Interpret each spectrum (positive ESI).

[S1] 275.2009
79.055[1535] [C6H7+];
81.070[1741] [C6H9+];
91.054[2634] [C7H7+];
93.070[1599] [C7H9+];
95.086[1189] [C7H11+];
105.070[4226] [C8H9+];
107.086[1473] [C8H11+];
109.101[620] [C8H13+];
117.070[771] [C9H9+];
119.086[2946] [C9H11+];
121.101[867] [C9H13+];
131.086[1221] [C10H11+];
133.101[3447] [C10H13+];
135.117[607] [C10H15+];
145.102[1406] [C11H13+];
147.117[2474] [C11H15+];
149.096[557] [C10H13O+];
159.117[1097] [C12H15+];
161.133[653] [C12H17+];
239.180[801] [C18H23+ (loss of 2 H2O)];
257.191[1212] [C18H25O+ (loss of H2O)];
275.201[9999] [C18H27O2+ (precursor)]
Result: Composition C18H27O2+; not identified further. Confidence 1.00. Retention time: 9.0 min.

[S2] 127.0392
71.013[67];
71.050[1485] [C4H7O+ (loss of C2O2)];
79.055[132];
81.034[1753] [C5H5O+ (loss of CH2O2)];
81.070[321];
82.065[61];
83.013[82];
83.049[121] [C5H7O+ (loss of CO2)];
84.960[108];
84.992[120] [C3HO3+ (loss of C3H6)];
85.029[292] [C4H5O2+ (loss of C2H2O)];
85.065[86];
97.029[275] [C5H5O2+ (loss of CH2O)];
99.044[2295] [C5H7O2+ (loss of CO)];
109.029[1493] [C6H5O2+ (loss of H2O)];
109.065[145];
109.102[165];
110.024[77];
127.039[9999] [C6H7O3+ (precursor)]
Result: Composition C6H7O3+; not identified further. Confidence 1.00. Retention time: 9.0 min.

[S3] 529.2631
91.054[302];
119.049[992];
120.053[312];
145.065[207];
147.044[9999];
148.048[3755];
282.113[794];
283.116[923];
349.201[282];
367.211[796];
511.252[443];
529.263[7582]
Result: Unassigned. Retention time: 9.1 min.

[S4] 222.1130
79.054[203];
91.054[4255] [C7H7+];
105.070[178];
106.073[162];
107.049[716] [C7H7O+];
118.041[1258] [C8H6O+•];
119.049[7035] [C8H7O+];
119.086[165];
120.089[275];
135.044[3933] [C8H7O2+ (loss of C4H9NO)];
148.075[187];
162.136[415];
163.039[1926] [C9H7O3+ (loss of C3H9N)];
176.070[215];
176.152[221];
178.123[5053] [C11H16NO+ (loss of CO2)];
186.136[152];
204.066[361];
204.147[212];
222.113[9999] [C12H16NO3+ (precursor)]
Result: Composition C12H16NO3+; not identified further. Confidence 1.00. Retention time: 9.1 min.

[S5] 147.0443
84.045[201];
91.054[5385] [C7H7+ (loss of C2O2)];
119.049[9999] [C8H7O+ (loss of CO)];
119.086[208];
123.965[443];
147.044[6972] [C9H7O2+ (precursor)]
Result: Composition C9H7O2+; not identified further. Confidence 1.00. Retention time: 9.1 min.

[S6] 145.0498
71.050[2583] [C4H7O+ (loss of C2H2O3)];
81.034[1052] [C5H5O+ (loss of CH2O2 + H2O)];
85.029[1747] [C4H5O2+ (loss of C2H4O2)];
97.029[329];
99.044[9999] [C5H7O2+ (loss of CH2O2)];
100.076[232];
103.956[203];
117.034[206];
117.070[436];
121.966[2861];
122.019[663];
127.039[2413] [C6H7O3+ (loss of H2O)];
145.050[1623] [C6H9O4+ (precursor)]
Result: Composition C6H9O4+; not identified further. Confidence 1.00. Retention time: 9.1 min.

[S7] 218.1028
74.024[2355] [C2H4NO2+];
85.065[2456] [C5H9O+];
88.040[4858] [C3H6NO2+];
116.034[2505] [C4H6NO3+];
134.045[9999] [C4H8NO4+ (loss of C5H8O)];
147.044[343];
200.092[229]
Result: Likely formula C9H15NO5 ([M+H]+, ion C9H16NO5+). Confidence 0.99. Retention time: 9.1 min.
Possible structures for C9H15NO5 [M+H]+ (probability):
  0.23 2-(pentanoylamino)butanedioic acid, CCCCC(=O)NC(CC(=O)O)C(=O)O (in silico)
  0.77 something else

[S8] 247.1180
71.049[289];
81.034[3842] [C5H5O+];
85.029[3484] [C4H5O2+];
85.065[9999] [C5H9O+];
91.054[239];
97.029[2091] [C5H5O2+];
99.044[719] [C5H7O2+];
103.075[1266] [C5H11O2+];
109.029[2496] [C6H5O2+];
119.086[272];
127.039[3069] [C6H7O3+];
131.086[210];
145.050[390];
145.101[363];
201.066[377];
229.107[1548] [C11H17O5+ (loss of H2O)]
Result: Composition C11H19O6+; not identified further. Confidence 1.00. Retention time: 9.1 min.

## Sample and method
Sample origin: Solanum lycopersicum
Instrument: Q Exactive
Method: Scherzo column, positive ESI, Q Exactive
Material: Endocarp
Extract: methanol-water (1:1)
Title: Tomato Endophyte Positive Mode
Keywords: Tomato, Endophyte
